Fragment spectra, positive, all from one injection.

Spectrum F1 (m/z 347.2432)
#1 (67.055 31) <C5H7+>
#2 (69.070 18) <C5H9+>
#3 (79.054 19) <C6H7+>
#4 (81.070 38) <C6H9+>
#5 (85.101 27) <C6H13+>
#6 (93.070 32) <C7H9+>
#7 (95.049 16) <C6H7O+>
#8 (95.086 48) <C7H11+>
#9 (107.086 26) <C8H11+>
#10 (109.101 23) <C8H13+>
#11 (113.096 33) <C7H13O+>
#12 (119.086 18) <C9H11+>
#13 (121.101 82) <C9H13+>
#14 (131.086 17) <C10H11+>
#15 (133.101 28) <C10H13+>
#16 (135.117 40) <C10H15+>
#17 (139.112 40) <C9H15O+>
#18 (149.096 27) <C10H13O+ (loss of C8H22O5)>
#19 (151.112 26) <C10H15O+ (loss of C8H20O5)>
#20 (163.112 18) <C11H15O+ (loss of C7H20O5)>
#21 (167.107 44) <C10H15O2+ (loss of C8H20O4)>
#22 (181.122 35) <C11H17O2+ (loss of C7H18O4)>
#23 (185.117 16) <C10H17O3+ (loss of C8H18O3)>
#24 (193.123 22)
#25 (203.128 17) <C10H19O4+ (loss of C8H16O2)>
#26 (211.133 18)
#27 (275.201 29) <C18H27O2+ (loss of H8O4)>
#28 (293.211 100) <C18H29O3+ (loss of 3 H2O)>
What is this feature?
Likely formula C18H34O6 ([M+H]+, ion C18H35O6+). Class: Fatty Acyls. It comes off at 9.4 min.

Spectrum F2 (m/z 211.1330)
#1 (55.055 17) <C4H7+ (loss of C8H12O3)>
#2 (67.055 17) <C5H7+ (loss of C7H12O3)>
#3 (79.055 19) <C6H7+ (loss of C6H12O3)>
#4 (81.034 100) <C5H5O+ (loss of C7H14O2)>
#5 (81.070 28) <C6H9+ (loss of C6H10O3)>
#6 (83.049 35) <C5H7O+ (loss of C7H12O2)>
#7 (83.086 50) <C6H11+ (loss of C6H8O3)>
#8 (91.054 23) <C7H7+ (loss of C5H12O3)>
#9 (93.070 15) <C7H9+ (loss of C5H10O3)>
#10 (95.049 39) <C6H7O+ (loss of C6H12O2)>
#11 (95.086 10) <C7H11+ (loss of C5H8O3)>
#12 (105.070 20) <C8H9+ (loss of C4H10O3)>
#13 (107.086 10) <C8H11+ (loss of C4H8O3)>
#14 (111.081 15) <C7H11O+ (loss of C5H8O2)>
#15 (119.086 21) <C9H11+ (loss of C3H8O3)>
#16 (121.101 10) <C9H13+ (loss of C3H6O3)>
#17 (123.117 9) <C9H15+ (loss of C3H4O3)>
#18 (129.070 14) <C10H9+ (loss of C2H10O3)>
#19 (131.086 16) <C10H11+ (loss of C2H8O3)>
#20 (133.101 20) <C10H13+ (loss of C2H6O3)>
#21 (137.060 11) <C8H9O2+ (loss of C4H10O)>
#22 (141.055 12) <C7H9O3+ (loss of C5H10)>
#23 (147.117 22) <C11H15+ (loss of CH2O2 + H2O)>
#24 (149.096 9) <C10H13O+ (loss of C2H6O2)>
#25 (157.102 27) <C12H13+ (loss of 3 H2O)>
#26 (175.112 30) <C12H15O+ (loss of 2 H2O)>
#27 (193.123 63) <C12H17O2+ (loss of H2O)>
#28 (211.130 29)
What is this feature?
Ion formula C12H19O3+; adduct and structure open. May be an in-source fragment. May be an in-source fragment of F1. It comes off at 9.4 min.

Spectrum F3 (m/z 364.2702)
#1 (67.055 21) <C5H7+>
#2 (75.044 11) <C3H7O2+>
#3 (79.054 13) <C6H7+>
#4 (81.070 16) <C6H9+>
#5 (85.102 16) <C6H13+>
#6 (93.070 19) <C7H9+>
#7 (95.086 25) <C7H11+>
#8 (107.086 13) <C8H11+>
#9 (109.102 21) <C8H13+>
#10 (113.096 16) <C7H13O+>
#11 (121.101 51) <C9H13+>
#12 (125.096 12) <C8H13O+>
#13 (133.101 17) <C10H13+>
#14 (135.117 16) <C10H15+>
#15 (137.096 11) <C9H13O+>
#16 (139.112 33) <C9H15O+>
#17 (149.096 15) <C10H13O+>
#18 (151.112 16) <C10H15O+>
#19 (155.107 36) <C9H15O2+>
#20 (157.122 14) <C9H17O2+>
#21 (167.107 29) <C10H15O2+ (loss of C8H23NO4)>
#22 (173.118 43) <C9H17O3+ (loss of C9H21NO3)>
#23 (181.122 26) <C11H17O2+ (loss of C7H21NO4)>
#24 (193.123 14) <C12H17O2+ (loss of C6H21NO4)>
#25 (211.133 18)
#26 (275.201 21) <C18H27O2+ (loss of H11NO4)>
#27 (293.211 100) <C18H29O3+ (loss of H9NO3)>
#28 (311.222 21) <C18H31O4+ (loss of 2 H2O + NH3)>
What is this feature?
Likely formula C18H34O6 ([M+NH4]+, ion C18H38NO6+). Class: Fatty Acyls. It comes off at 9.4 min.

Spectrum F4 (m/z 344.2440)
#1 (55.055 83) <C4H7+>
#2 (67.055 32) <C5H7+>
#3 (69.070 18) <C5H9+>
#4 (79.055 26) <C6H7+>
#5 (81.034 62) <C5H5O+>
#6 (81.070 33) <C6H9+>
#7 (83.049 16) <C5H7O+>
#8 (83.086 100) <C6H11+>
#9 (91.054 22) <C7H7+>
#10 (93.070 26) <C7H9+>
#11 (95.049 27) <C6H7O+>
#12 (97.101 25) <C7H13+>
#13 (100.112 16) <C6H14N+>
#14 (105.070 18) <C8H9+>
#15 (107.086 19) <C8H11+>
#16 (119.086 32) <C9H11+>
#17 (121.101 22) <C9H13+>
#18 (122.096 22) <C8H12N+>
#19 (125.096 19) <C8H13O+>
#20 (138.128 28) <C9H16N+>
#21 (145.101 29) <C11H13+ (loss of C7H21NO5)>
#22 (162.128 32) <C11H16N+ (loss of C7H18O5)>
#23 (172.112 21) <C12H14N+ (loss of C6H20O5)>
#24 (190.123 40)
#25 (193.123 21)
#26 (208.133 32)
#27 (290.212 22) <C18H28NO2+ (loss of 3 H2O)>
#28 (308.222 34) <C18H30NO3+ (loss of 2 H2O)>
Identity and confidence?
C18H34NO5+ fits the precursor and fragments; [M+H]+ of C18H33NO5. Structure not assigned. It comes off at 9.5 min.

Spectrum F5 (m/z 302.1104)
#1 (70.040 100)
#2 (109.045 6) <C7H6F+ fluorobenzyl>
#3 (123.024 14) <C7H4FO+ (loss of C9H10FN3)>
#4 (137.040 2) <C8H6FO+ (loss of C8H8FN3)>
#5 (233.078 7) <C14H11F2O+ (piece *CC(O)(c1ccc(F)cc1)c1ccccc1F)>
#6 (302.110 15) <precursor>
Identity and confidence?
Putatively flutriafol (C16H13F2N3O, [M+H]+): OC(Cn1cncn1)(c1ccc(F)cc1)c1ccccc1F. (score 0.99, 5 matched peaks). It comes off at 9.5 min.

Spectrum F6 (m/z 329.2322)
#1 (55.055 18) <C4H7+>
#2 (67.055 28) <C5H7+>
#3 (69.034 85) <C4H5O+>
#4 (71.086 38) <C5H11+>
#5 (81.070 27) <C6H9+>
#6 (83.049 36) <C5H7O+>
#7 (85.028 26) <C4H5O2+>
#8 (93.070 19) <C7H9+>
#9 (95.086 28) <C7H11+>
#10 (97.101 20) <C7H13+>
#11 (99.081 26) <C6H11O+>
#12 (109.101 25) <C8H13+>
#13 (111.044 31) <C6H7O2+>
#14 (121.101 37) <C9H13+>
#15 (125.096 24) <C8H13O+>
#16 (129.055 45) <C6H9O3+>
#17 (133.102 18) <C10H13+ (loss of C8H20O5)>
#18 (135.117 16) <C10H15+ (loss of C8H18O5)>
#19 (137.096 25) <C9H13O+ (loss of C9H20O4)>
#20 (139.112 48) <C9H15O+ (loss of C9H18O4)>
#21 (147.065 16) <C6H11O4+ (loss of C12H22O)>
#22 (151.112 19) <C10H15O+ (loss of C8H18O4)>
#23 (155.107 29) <C9H15O2+ (loss of C9H18O3)>
#24 (157.122 26) <C9H17O2+ (loss of C9H16O3)>
#25 (167.107 19) <C10H15O2+ (loss of C8H18O3)>
#26 (173.118 39) <C9H17O3+ (loss of C9H16O2)>
#27 (275.201 31) <C18H27O2+ (loss of 3 H2O)>
#28 (293.211 100) <C18H29O3+ (loss of 2 H2O)>
What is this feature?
Ion formula C18H33O5+; adduct and structure open. It comes off at 9.5 min.

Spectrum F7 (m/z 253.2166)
#1 (55.055 42) <C4H7+ (loss of C12H22O2)>
#2 (57.070 23) <C4H9+ (loss of C12H20O2)>
#3 (67.055 36) <C5H7+ (loss of C11H22O2)>
#4 (69.070 100) <C5H9+ (loss of C11H20O2)>
#5 (81.070 75) <C6H9+ (loss of C10H20O2)>
#6 (83.086 78) <C6H11+ (loss of C10H18O2)>
#7 (93.070 29) <C7H9+ (loss of C9H20O2)>
#8 (95.086 83) <C7H11+ (loss of C9H18O2)>
#9 (97.065 21) <C6H9O+ (loss of C10H20O)>
#10 (97.101 90) <C7H13+ (loss of C9H16O2)>
#11 (105.070 21) <C8H9+ (loss of C8H20O2)>
#12 (107.086 34) <C8H11+ (loss of C8H18O2)>
#13 (109.101 53) <C8H13+ (loss of C8H16O2)>
#14 (111.081 16) <C7H11O+ (loss of C9H18O)>
#15 (111.117 34) <C8H15+ (loss of C8H14O2)>
#16 (119.086 26) <C9H11+ (loss of C7H18O2)>
#17 (121.101 55) <C9H13+ (loss of C7H16O2)>
#18 (123.117 22) <C9H15+ (loss of C7H14O2)>
#19 (133.102 41) <C10H13+ (loss of C6H16O2)>
#20 (135.117 49) <C10H15+ (loss of C6H14O2)>
#21 (139.112 17) <C9H15O+ (loss of C7H14O)>
#22 (147.117 36)
#23 (151.112 23) <C10H15O+ (loss of C6H14O)>
#24 (161.133 35)
#25 (175.149 16) <C13H19+ (loss of C3H10O2)>
#26 (217.196 75) <C16H25+ (loss of 2 H2O)>
#27 (235.206 51) <C16H27O+ (loss of H2O)>
#28 (253.216 52) <precursor>
Annotation?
Ion formula C16H29O2+; adduct and structure open. Class: Fatty Acyls. It comes off at 9.6 min.

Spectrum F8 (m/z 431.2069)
#1 (69.034 3)
#2 (107.086 3)
#3 (117.070 45) <C9H9+>
#4 (119.086 100) <C9H11+>
#5 (133.065 10) <C9H9O+>
#6 (135.081 31) <C9H11O+>
#7 (136.062 5)
#8 (151.075 3)
What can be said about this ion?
Tentative composition C24H31O7+. It comes off at 9.6 min.

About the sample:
Species: Bacteroides thetaiotaomicron
Acquired on: Q Exactive
Study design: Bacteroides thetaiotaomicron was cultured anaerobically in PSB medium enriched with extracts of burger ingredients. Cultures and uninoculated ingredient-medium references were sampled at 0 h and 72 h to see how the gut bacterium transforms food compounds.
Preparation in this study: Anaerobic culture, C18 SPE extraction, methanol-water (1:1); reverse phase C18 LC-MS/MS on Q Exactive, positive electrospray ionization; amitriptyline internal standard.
This injection: treatment: Tomato extract; strain: VPI-5482; extract: C18 SPE, methanol-water (1:1); method: C18 reverse phase, positive mode, Q Exactive; time: 0 h; medium: PSB
Dataset: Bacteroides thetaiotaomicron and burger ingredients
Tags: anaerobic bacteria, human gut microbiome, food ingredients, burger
